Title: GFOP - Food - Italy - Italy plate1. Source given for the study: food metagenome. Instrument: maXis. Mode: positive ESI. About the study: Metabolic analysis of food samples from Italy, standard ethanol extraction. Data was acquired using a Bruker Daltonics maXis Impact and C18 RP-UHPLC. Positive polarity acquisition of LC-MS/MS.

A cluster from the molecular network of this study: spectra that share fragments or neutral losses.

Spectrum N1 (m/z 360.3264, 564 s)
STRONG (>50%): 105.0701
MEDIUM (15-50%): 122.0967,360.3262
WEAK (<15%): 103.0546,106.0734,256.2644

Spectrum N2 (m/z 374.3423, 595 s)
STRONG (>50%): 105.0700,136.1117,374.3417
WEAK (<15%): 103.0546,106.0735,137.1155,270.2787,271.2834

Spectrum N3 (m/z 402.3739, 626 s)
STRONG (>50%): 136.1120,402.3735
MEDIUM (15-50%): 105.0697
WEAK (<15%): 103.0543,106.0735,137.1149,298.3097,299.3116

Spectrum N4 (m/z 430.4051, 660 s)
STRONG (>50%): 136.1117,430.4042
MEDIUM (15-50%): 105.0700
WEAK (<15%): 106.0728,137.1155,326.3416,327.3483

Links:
N1 to N2: +14.0159, +CH2
N2 to N3: +28.0316, +C2H4
N2 to N4: +56.0628, +C4H8

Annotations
N1: [M+H]+ of C16 0 N-Acyl 2-phenylethylamine (C24H41NO); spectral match. CCCCCCCCCCCCCCCC(=O)NCCc1ccccc1 Chain isomers are possible. Class: Lipids and lipid-like molecules / Fatty Acyls.
N2: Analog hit: C16 0 N-Acyl 2-phenylethylamine | CCCCCCCCCCCCCCCC(=O)NCCc1ccccc1 | [M+H]+ | delta +14.0157 | +CH2. Ion C25H44NO+, neutral C25H43NO. Most simply one more CH2 (methylated form or homolog), position undetermined.
N3: Ion C27H48NO+, likely [M+H]+ of C27H47NO; structure open.
N4: Fragments: 136.1117 C9H14N+, 105.0700 C8H9+. Ion C29H52NO+, likely [M+H]+ of C29H51NO; structure open. Confidence 0.98.
